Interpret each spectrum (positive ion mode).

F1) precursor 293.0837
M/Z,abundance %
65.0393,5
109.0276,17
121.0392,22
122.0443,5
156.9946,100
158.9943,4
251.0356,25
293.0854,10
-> [M+H]+ of C15H16O4S: 4-((4-Isopropoxyphenyl)sulfonyl)phenol, CC(C)Oc1ccc(S(=O)(=O)c2ccc(O)cc2)cc1. Likely class: Benzene and substituted derivatives. (p = 0.90). It comes off at 339 s.
Structure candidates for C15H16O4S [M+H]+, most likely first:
4-((4-Isopropoxyphenyl)sulfonyl)phenol, CC(C)Oc1ccc(S(=O)(=O)c2ccc(O)cc2)cc1, p=90%
not listed, p=10%
Peak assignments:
65.0393 C5H5+
109.0276 C6H5O2+
156.9946 C6H5O3S+ from *S(=O)(=O)c1ccc(O)cc1
251.0356 C12H11O4S+
293.0854 precursor

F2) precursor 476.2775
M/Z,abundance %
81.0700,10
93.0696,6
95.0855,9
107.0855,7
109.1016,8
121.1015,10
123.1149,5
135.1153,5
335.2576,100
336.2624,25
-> Lipid: LPE 18:3 (C23H42NO7P, [M+H]+). The chain is known only by its carbons and double bonds. It comes off at 382 s.
Peak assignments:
81.0700 C6H9+
93.0696 C7H9+
95.0855 C7H11+
107.0855 C8H11+
109.1016 C8H13+
121.1015 C9H13+
335.2576 C21H35O3+

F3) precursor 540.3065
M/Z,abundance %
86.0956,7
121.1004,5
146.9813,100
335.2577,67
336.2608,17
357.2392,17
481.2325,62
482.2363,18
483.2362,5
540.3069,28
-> Ion C26H48NNaO7P+, likely [M+Na]+ of C26H48NO7P; structure open. Likely class: Glycerophospholipids. (p = 0.98). It comes off at 383 s.
Peak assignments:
86.0956 C5H12N+
121.1004 C9H13+
146.9813 C2H5NaO4P+
335.2577 C21H35O3+
481.2325 C23H39NaO7P+
540.3069 precursor

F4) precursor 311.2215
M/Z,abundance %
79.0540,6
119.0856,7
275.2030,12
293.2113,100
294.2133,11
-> Ion formula C18H31O4+; adduct and structure open. (p = 0.92). It comes off at 394 s.
Peak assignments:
79.0540 C6H7+
119.0856 C9H11+
293.2113 C18H29O3+

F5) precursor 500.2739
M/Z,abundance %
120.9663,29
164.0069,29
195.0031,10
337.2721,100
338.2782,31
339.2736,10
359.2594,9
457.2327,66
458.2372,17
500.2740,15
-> Lipid LPE 18:2 (C23H44NO7P, [M+Na]+); chains and positions are not fixed. (p = 0.92). It comes off at 398 s.
Peak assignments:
195.0031 C3H9NaO6P+
457.2327 C21H39NaO7P+
500.2740 precursor

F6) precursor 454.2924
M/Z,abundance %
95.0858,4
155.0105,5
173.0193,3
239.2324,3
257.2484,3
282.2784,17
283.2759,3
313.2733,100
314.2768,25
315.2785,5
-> LPE 16:0, C21H44NO7P, [M+H]+; lysophosphatidylethanolamine by its class-specific fragments. Branching and the place of the chain on the backbone are not determined. It comes off at 417 s.
Peak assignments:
155.0105 C3H8O5P+
282.2784 C18H36NO+
313.2733 C19H37O3+

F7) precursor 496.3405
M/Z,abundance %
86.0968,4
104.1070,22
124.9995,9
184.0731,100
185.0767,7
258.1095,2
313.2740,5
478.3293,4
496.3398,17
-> [M+H]+ of LPC 16:0, C24H50NO7P (rule-based lipid annotation). It comes off at 421 s.
Peak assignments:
86.0968 C5H12N+
104.1070 C5H14NO+
124.9995 C2H6O4P+
184.0731 C5H15NO4P+
313.2740 C19H37O3+
496.3398 precursor

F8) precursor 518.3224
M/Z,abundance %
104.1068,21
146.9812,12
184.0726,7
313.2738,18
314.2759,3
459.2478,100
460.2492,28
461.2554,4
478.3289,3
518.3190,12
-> Lipid LPC 16:0 (C24H50NO7P, [M+Na]+); chains and positions are not fixed. (p = 0.96). It comes off at 421 s.
Peak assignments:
104.1068 C5H14NO+
146.9812 C2H5NaO4P+
313.2738 C19H37O3+
459.2478 C21H41NaO7P+
518.3190 precursor

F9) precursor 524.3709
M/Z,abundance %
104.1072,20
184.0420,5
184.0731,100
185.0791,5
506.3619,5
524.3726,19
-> Fragments are those of a lysophosphatidylcholine. Mass fits LPC 18:0, C26H54NO7P, as [M+H]+. It comes off at 460 s.
Peak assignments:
104.1072 C5H14NO+
184.0731 C5H15NO4P+
506.3619 C26H53NO6P+
524.3726 precursor

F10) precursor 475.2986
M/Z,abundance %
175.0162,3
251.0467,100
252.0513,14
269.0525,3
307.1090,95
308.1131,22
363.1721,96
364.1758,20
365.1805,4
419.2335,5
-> Ion C28H44O4P+, likely [M+H]+ of C28H43O4P; structure open. (p = 0.90). It comes off at 491 s.
Structure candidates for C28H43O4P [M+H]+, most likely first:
bis(2,4-ditert-butylphenyl) hydrogen phosphate, CC(C)(C)c1ccc(OP(=O)(O)Oc2ccc(C(C)(C)C)cc2C(C)(C)C)c(C(C)(C)C)c1, p=30%
bis(2,6-ditert-butylphenyl) hydrogen phosphate, CC(C)(C)c1cccc(C(C)(C)C)c1OP(=O)(O)Oc1c(C(C)(C)C)cccc1C(C)(C)C, p=7%
CC(C)(C)CC(C)(C)c1ccc(OP(=O)(O)Oc2ccc(C(C)(C)CC(C)(C)C)cc2)cc1, p=4%
bis(3,5-ditert-butylphenyl) hydrogen phosphate, CC(C)(C)c1cc(OP(=O)(O)Oc2cc(C(C)(C)C)cc(C(C)(C)C)c2)cc(C(C)(C)C)c1, p=3%
not listed, p=56%
Peak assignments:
251.0467 C12H12O4P+
307.1090 C16H20O4P+
363.1721 C20H28O4P+
419.2335 C24H36O4P+

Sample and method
Sample origin: Solanum lycopersicum
Mass spectrometer: maXis
Preparation in this study: Ethanol-water (19:1) extraction of frozen solid tomato; C18 reverse-phase UHPLC on Bruker maXis Impact, positive ESI, MS and MS/MS.
Time: day 4
Extract: ethanol-water (19:1)
Method: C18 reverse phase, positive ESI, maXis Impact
Treatment: fresh
Strain: cherry tomato
Setting: Grocery Store
Organic: yes
Material: tomato fruit
Dataset: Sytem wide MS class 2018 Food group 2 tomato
Keywords: tomato, food, GFOP
